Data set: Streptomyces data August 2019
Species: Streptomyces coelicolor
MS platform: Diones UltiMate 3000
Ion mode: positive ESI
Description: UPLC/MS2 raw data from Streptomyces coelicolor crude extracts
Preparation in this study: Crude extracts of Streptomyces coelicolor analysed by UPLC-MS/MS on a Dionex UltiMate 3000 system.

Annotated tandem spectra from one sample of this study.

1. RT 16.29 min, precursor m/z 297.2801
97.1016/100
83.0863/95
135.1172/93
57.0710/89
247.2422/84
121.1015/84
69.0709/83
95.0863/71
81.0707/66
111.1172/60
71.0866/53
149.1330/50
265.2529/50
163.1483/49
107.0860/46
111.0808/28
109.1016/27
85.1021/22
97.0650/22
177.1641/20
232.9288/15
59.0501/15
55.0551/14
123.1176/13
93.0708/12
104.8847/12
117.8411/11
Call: The ion is C19H37O2+. Confidence 1.00.
Assigned peaks: 55.0551 C4H7+; 57.0710 C4H9+; 59.0501 C3H7O+; 69.0709 C5H9+; 71.0866 C5H11+; 81.0707 C6H9+; 83.0863 C6H11+; 85.1021 C6H13+; 93.0708 C7H9+; 95.0863 C7H11+; 97.0650 C6H9O+; 97.1016 C7H13+; 107.0860 C8H11+ (loss of C11H26O2); 109.1016 C8H13+ (loss of C11H24O2); 111.0808 C7H11O+ (loss of C12H26O); 111.1172 C8H15+ (loss of C11H22O2); 121.1015 C9H13+ (loss of C10H24O2); 123.1176 C9H15+ (loss of C10H22O2); 135.1172 C10H15+ (loss of C9H22O2); 149.1330 C11H17+ (loss of C8H20O2); 163.1483 C12H19+ (loss of C7H18O2)

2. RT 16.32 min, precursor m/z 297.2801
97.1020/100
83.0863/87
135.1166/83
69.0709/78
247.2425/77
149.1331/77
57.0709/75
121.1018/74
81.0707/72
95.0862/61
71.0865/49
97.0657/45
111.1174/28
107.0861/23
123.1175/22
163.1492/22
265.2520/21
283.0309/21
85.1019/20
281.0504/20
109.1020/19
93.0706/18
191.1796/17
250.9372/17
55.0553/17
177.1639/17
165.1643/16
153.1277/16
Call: The ion is C19H37O2+. Confidence 1.00.
Assigned peaks: 55.0553 C4H7+; 57.0709 C4H9+; 69.0709 C5H9+; 71.0865 C5H11+; 81.0707 C6H9+; 83.0863 C6H11+; 85.1019 C6H13+; 93.0706 C7H9+; 95.0862 C7H11+; 97.0657 C6H9O+; 97.1020 C7H13+; 107.0861 C8H11+ (loss of C11H26O2); 109.1020 C8H13+ (loss of C11H24O2); 111.1174 C8H15+ (loss of C11H22O2); 121.1018 C9H13+ (loss of C10H24O2); 123.1175 C9H15+ (loss of C10H22O2); 149.1331 C11H17+ (loss of C8H20O2); 153.1277 C10H17O+ (loss of C9H20O); 163.1492 C12H19+ (loss of C7H18O2); 165.1643 C12H21+ (loss of C7H16O2); 247.2425 C18H31+ (loss of CH6O2)

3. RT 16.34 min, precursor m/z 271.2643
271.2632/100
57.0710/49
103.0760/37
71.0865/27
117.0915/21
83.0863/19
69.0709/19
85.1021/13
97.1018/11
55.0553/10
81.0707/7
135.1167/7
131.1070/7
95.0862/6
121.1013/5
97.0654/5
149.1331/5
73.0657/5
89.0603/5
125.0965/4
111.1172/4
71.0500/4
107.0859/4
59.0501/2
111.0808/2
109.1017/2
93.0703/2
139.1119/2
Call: Likely formula C17H34O2 ([M+H]+, ion C17H35O2+). Confidence 0.99.
Ranked candidates for C17H34O2 [M+H]+: Methyl hexadecanoate, CCCCCCCCCCCCCCCC(=O)OC: 0.38; other: 0.62
Assigned peaks: 55.0553 C4H7+; 57.0710 C4H9+; 59.0501 C3H7O+; 69.0709 C5H9+; 71.0500 C4H7O+; 71.0865 C5H11+; 73.0657 C4H9O+ (loss of C13H26O); 81.0707 C6H9+ (loss of C11H26O2); 83.0863 C6H11+ (loss of C11H24O2); 85.1021 C6H13+ (loss of C11H22O2); 93.0703 C7H9+ (loss of C10H26O2); 95.0862 C7H11+ (loss of C10H24O2); 97.0654 C6H9O+ (loss of C11H26O); 97.1018 C7H13+ (loss of C10H22O2); 103.0760 C5H11O2+ (loss of C12H24); 107.0859 C8H11+ (loss of C9H24O2); 109.1017 C8H13+ (loss of C9H22O2); 111.0808 C7H11O+ (loss of C10H24O); 111.1172 C8H15+ (loss of C9H20O2); 117.0915 C6H13O2+ (loss of C11H22); 121.1013 C9H13+ (loss of C8H22O2); 125.0965 C8H13O+ (loss of C9H22O); 131.1070 C7H15O2+ (loss of C10H20); 135.1167 C10H15+ (loss of C7H20O2); 139.1119 C9H15O+ (loss of C8H20O); 149.1331 C11H17+ (loss of C6H18O2); 271.2632 C17H35O2+ (precursor)
